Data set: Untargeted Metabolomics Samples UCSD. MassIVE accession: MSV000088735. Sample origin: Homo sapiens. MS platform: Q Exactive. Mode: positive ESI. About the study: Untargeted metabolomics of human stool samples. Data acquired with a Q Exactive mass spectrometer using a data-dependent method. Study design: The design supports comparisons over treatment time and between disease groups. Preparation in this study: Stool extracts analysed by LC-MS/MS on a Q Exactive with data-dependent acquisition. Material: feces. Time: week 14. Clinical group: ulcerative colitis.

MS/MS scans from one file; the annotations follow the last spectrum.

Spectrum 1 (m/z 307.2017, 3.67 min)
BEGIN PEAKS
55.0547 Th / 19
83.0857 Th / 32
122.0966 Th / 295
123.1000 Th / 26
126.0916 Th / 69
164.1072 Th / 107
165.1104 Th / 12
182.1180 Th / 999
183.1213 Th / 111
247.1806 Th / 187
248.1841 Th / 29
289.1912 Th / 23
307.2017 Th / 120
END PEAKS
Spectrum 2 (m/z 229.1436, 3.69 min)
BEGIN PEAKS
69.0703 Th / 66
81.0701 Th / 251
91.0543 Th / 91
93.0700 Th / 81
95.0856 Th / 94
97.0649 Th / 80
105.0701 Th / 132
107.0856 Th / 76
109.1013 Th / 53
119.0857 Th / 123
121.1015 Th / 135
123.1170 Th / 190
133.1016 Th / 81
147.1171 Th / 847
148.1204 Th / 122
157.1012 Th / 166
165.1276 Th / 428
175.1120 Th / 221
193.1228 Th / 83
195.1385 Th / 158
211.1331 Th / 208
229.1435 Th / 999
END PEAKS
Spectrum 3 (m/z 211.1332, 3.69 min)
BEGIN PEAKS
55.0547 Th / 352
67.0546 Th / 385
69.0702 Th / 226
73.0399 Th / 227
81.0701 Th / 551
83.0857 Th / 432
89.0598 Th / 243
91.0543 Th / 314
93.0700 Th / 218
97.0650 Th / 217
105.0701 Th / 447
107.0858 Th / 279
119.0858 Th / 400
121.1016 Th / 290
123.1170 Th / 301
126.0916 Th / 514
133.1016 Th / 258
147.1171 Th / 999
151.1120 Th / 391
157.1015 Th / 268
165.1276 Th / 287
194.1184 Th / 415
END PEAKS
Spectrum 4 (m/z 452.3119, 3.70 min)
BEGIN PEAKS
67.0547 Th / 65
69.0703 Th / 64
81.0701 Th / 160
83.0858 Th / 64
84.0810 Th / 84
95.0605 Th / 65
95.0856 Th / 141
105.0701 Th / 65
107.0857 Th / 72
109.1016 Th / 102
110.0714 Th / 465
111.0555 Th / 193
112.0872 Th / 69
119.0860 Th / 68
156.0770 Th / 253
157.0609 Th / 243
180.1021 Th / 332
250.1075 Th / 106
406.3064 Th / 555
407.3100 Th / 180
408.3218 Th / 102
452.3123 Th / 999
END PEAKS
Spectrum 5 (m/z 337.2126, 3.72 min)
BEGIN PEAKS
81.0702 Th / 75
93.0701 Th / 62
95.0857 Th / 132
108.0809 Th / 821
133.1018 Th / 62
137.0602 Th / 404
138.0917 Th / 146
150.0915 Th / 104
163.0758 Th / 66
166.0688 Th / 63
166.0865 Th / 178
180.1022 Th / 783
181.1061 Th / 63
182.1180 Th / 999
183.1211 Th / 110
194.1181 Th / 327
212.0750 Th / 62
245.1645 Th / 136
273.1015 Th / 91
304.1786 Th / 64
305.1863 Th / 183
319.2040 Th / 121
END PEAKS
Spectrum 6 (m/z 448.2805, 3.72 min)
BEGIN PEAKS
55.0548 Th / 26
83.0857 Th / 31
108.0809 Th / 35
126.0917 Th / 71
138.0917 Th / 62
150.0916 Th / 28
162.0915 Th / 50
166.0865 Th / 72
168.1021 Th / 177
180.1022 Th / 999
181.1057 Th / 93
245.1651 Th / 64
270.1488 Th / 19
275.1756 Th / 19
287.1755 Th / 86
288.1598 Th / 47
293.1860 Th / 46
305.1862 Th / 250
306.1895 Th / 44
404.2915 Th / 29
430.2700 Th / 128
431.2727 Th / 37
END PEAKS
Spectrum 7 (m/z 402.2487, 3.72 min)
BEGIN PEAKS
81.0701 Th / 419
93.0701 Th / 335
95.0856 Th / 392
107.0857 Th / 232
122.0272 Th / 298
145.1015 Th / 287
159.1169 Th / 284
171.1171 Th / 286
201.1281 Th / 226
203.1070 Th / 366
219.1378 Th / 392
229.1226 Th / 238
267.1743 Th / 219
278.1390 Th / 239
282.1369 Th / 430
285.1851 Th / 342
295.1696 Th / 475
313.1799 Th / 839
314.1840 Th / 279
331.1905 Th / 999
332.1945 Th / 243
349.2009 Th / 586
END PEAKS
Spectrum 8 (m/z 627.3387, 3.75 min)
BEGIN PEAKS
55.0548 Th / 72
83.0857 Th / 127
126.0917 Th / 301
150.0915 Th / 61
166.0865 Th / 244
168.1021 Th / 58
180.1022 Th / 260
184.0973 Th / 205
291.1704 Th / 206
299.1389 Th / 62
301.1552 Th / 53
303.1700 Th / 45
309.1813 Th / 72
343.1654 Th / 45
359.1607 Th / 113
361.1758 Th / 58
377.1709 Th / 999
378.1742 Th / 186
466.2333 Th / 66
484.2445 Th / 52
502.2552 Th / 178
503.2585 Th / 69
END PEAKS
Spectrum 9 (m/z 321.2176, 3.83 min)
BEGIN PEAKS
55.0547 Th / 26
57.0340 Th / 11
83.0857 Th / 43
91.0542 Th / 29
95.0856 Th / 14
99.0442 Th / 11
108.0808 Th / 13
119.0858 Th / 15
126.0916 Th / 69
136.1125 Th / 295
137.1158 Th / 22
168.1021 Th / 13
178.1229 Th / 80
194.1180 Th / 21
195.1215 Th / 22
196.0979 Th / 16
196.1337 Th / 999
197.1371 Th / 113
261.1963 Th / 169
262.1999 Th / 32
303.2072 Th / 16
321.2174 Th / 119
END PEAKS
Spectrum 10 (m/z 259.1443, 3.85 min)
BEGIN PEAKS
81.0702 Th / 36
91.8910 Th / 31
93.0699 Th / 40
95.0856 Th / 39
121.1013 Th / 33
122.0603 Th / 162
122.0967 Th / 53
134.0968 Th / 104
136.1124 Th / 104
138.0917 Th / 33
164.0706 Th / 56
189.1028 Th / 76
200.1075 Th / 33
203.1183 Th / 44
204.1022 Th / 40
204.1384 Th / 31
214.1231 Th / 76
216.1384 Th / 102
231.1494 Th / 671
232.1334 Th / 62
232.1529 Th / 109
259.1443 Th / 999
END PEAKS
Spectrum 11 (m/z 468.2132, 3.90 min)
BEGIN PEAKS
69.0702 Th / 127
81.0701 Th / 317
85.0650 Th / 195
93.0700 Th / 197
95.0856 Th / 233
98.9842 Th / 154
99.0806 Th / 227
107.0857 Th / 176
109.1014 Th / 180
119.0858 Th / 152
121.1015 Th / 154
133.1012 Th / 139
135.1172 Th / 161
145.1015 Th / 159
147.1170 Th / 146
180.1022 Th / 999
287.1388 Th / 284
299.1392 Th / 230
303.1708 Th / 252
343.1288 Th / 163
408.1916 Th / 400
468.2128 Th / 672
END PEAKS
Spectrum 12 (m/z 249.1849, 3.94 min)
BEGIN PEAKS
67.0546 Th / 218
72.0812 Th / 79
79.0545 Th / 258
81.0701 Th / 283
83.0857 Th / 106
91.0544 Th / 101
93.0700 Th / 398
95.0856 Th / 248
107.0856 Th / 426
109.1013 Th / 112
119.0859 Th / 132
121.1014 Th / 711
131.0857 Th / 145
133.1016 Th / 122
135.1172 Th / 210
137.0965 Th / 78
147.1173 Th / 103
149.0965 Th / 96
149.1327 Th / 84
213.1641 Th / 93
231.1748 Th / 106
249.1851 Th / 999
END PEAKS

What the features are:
1 (307.2017): Ion formula probably C17H27N2O3+.
Peak formulas, by exact mass: 122.0966: C8H12N+; 126.0916: C7H12NO+; 164.1072: C10H14NO+; 182.1180: C10H16NO2+; 247.1806: C15H23N2O+; 307.2017: C17H27N2O3+ precursor
2 (229.1436): [M+H]+ of C12H20O4. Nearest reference: FA 12:2;O2; the fit is partial. Class: fatty acid.
Peak formulas, by exact mass: 69.0703: C5H9+; 81.0701: C6H9+; 91.0543: C7H7+; 93.0700: C7H9+; 95.0856: C7H11+; 97.0649: C6H9O+; 105.0701: C8H9+; 107.0856: C8H11+; 109.1013: C8H13+; 119.0857: C9H11+; 121.1015: C9H13+; 123.1170: C9H15+; 133.1016: C10H13+; 147.1171: C11H15+; 157.1012: C12H13+; 165.1276: C11H17O+; 175.1120: C12H15O+; 193.1228: C12H17O2+; 229.1435: C12H21O4+ precursor
3 (211.1332): The ion is C12H19O3+. May be an in-source fragment of 2.
Peak formulas, by exact mass: 55.0547: C4H7+; 67.0546: C5H7+; 69.0702: C5H9+; 81.0701: C6H9+; 83.0857: C6H11+; 91.0543: C7H7+; 93.0700: C7H9+; 97.0650: C6H9O+; 105.0701: C8H9+; 107.0858: C8H11+; 119.0858: C9H11+; 121.1016: C9H13+; 123.1170: C9H15+; 133.1016: C10H13+; 147.1171: C11H15+; 151.1120: C10H15O+; 157.1015: C12H13+; 165.1276: C11H17O+
4 (452.3119): C24H42N3O5+; most likely C24H41N3O5 as [M+H]+. No structure assigned.
Peak formulas, by exact mass: 67.0547: C5H7+; 69.0703: C5H9+; 81.0701: C6H9+; 83.0858: C6H11+; 84.0810: C5H10N+; 95.0605: C5H7N2+; 95.0856: C7H11+; 105.0701: C8H9+; 107.0857: C8H11+; 109.1016: C8H13+; 110.0714: C5H8N3+; 111.0555: C5H7N2O+; 112.0872: C5H10N3+; 119.0860: C9H11+; 156.0770: C6H10N3O2+; 157.0609: C6H9N2O3+; 180.1021: C10H14NO2+; 250.1075: C13H16NO4+; 406.3064: C23H40N3O3+; 408.3218: C23H42N3O3+; 452.3123: C24H42N3O5+ precursor
Possible structures for C24H41N3O5 [M+H]+ (probability): O=C(CCCCCCCC1OC1CCCCCCCCO)NC(Cc1cnc[nH]1)C(=O)O (in silico) 0.08; O=C(O)CCCCCCCCCCCCCCCCC(=O)NC(Cc1cnc[nH]1)C(=O)O (in silico) 0.08; not listed 0.84
5 (337.2126): Level 4: C18H28N2O4 | [M+H]+.
Peak formulas, by exact mass: 81.0702: C6H9+; 93.0701: C7H9+; 95.0857: C7H11+; 108.0809: C7H10N+; 133.1018: C10H13+; 137.0602: C8H9O2+; 138.0917: C8H12NO+; 150.0915: C9H12NO+; 163.0758: C10H11O2+; 166.0865: C9H12NO2+; 180.1022: C10H14NO2+; 182.1180: C10H16NO2+; 194.1181: C11H16NO2+; 245.1645: C15H21N2O+; 305.1863: C17H25N2O3+
6 (448.2805): Ion formula probably C24H38N3O5+.
Peak formulas, by exact mass: 126.0917: C7H12NO+; 138.0917: C8H12NO+; 162.0915: C10H12NO+; 166.0865: C9H12NO2+; 168.1021: C9H14NO2+; 180.1022: C10H14NO2+; 245.1651: C15H21N2O+; 287.1755: C17H23N2O2+; 288.1598: C17H22NO3+; 293.1860: C16H25N2O3+; 305.1862: C17H25N2O3+; 430.2700: C24H36N3O4+
7 (402.2487): C20H36NO7+; most likely C20H32O7 as [M+NH4]+. No structure assigned.
Peak formulas, by exact mass: 81.0701: C6H9+; 93.0701: C7H9+; 95.0856: C7H11+; 107.0857: C8H11+; 145.1015: C11H13+; 159.1169: C12H15+; 171.1171: C13H15+; 201.1281: C14H17O+; 203.1070: C13H15O2+; 219.1378: C14H19O2+; 267.1743: C19H23O+; 285.1851: C19H25O2+; 313.1799: C20H25O3+; 331.1905: C20H27O4+; 349.2009: C20H29O5+
8 (627.3387): C33H47N4O8+; most likely C33H46N4O8 as [M+H]+. No structure assigned. Class: Tetrapyrroles and derivatives.
Peak formulas, by exact mass: 55.0548: C4H7+; 83.0857: C6H11+; 126.0917: C7H12NO+; 150.0915: C9H12NO+; 166.0865: C9H12NO2+; 168.1021: C9H14NO2+; 180.1022: C10H14NO2+; 184.0973: C9H14NO3+; 291.1704: C16H23N2O3+; 299.1389: C17H19N2O3+; 301.1552: C17H21N2O3+; 303.1700: C17H23N2O3+; 309.1813: C16H25N2O4+; 343.1654: C19H23N2O4+; 359.1607: C19H23N2O5+; 361.1758: C19H25N2O5+; 377.1709: C19H25N2O6+; 466.2333: C26H32N3O5+; 484.2445: C26H34N3O6+; 502.2552: C26H36N3O7+
9 (321.2176): Ion formula probably C18H29N2O3+.
Peak formulas, by exact mass: 83.0857: C6H11+; 126.0916: C7H12NO+; 136.1125: C9H14N+; 178.1229: C11H16NO+; 196.1337: C11H18NO2+; 261.1963: C16H25N2O+; 321.2174: C18H29N2O3+ precursor
10 (259.1443): The ion is C15H19N2O2+.
Peak formulas, by exact mass: 81.0702: C6H9+; 93.0699: C7H9+; 95.0856: C7H11+; 121.1013: C9H13+; 122.0603: C7H8NO+; 122.0967: C8H12N+; 134.0968: C9H12N+; 136.1124: C9H14N+; 138.0917: C8H12NO+; 164.0706: C9H10NO2+; 189.1028: C11H13N2O+; 200.1075: C13H14NO+; 203.1183: C12H15N2O+; 204.1022: C12H14NO2+; 204.1384: C13H18NO+; 214.1231: C14H16NO+; 216.1384: C14H18NO+; 231.1494: C14H19N2O+; 232.1334: C14H18NO2+; 259.1443: C15H19N2O2+ precursor
11 (468.2132): C25H30N3O6+; most likely C25H29N3O6 as [M+H]+. No structure assigned. Class: Tetrapyrroles and derivatives.
Peak formulas, by exact mass: 69.0702: C5H9+; 81.0701: C6H9+; 85.0650: C5H9O+; 93.0700: C7H9+; 95.0856: C7H11+; 99.0806: C6H11O+; 107.0857: C8H11+; 109.1014: C8H13+; 119.0858: C9H11+; 121.1015: C9H13+; 133.1012: C10H13+; 135.1172: C10H15+; 145.1015: C11H13+; 147.1170: C11H15+; 180.1022: C10H14NO2+; 287.1388: C16H19N2O3+; 299.1392: C17H19N2O3+; 303.1708: C17H23N2O3+; 343.1288: C18H19N2O5+; 408.1916: C23H26N3O4+; 468.2128: C25H30N3O6+ precursor
12 (249.1849): The ion is C16H25O2+.
Peak formulas, by exact mass: 67.0546: C5H7+; 79.0545: C6H7+; 81.0701: C6H9+; 83.0857: C6H11+; 91.0544: C7H7+; 93.0700: C7H9+; 95.0856: C7H11+; 107.0856: C8H11+; 109.1013: C8H13+; 119.0859: C9H11+; 121.1014: C9H13+; 131.0857: C10H11+; 133.1016: C10H13+; 135.1172: C10H15+; 137.0965: C9H13O+; 147.1173: C11H15+; 149.0965: C10H13O+; 149.1327: C11H17+; 213.1641: C16H21+; 231.1748: C16H23O+; 249.1851: C16H25O2+ precursor
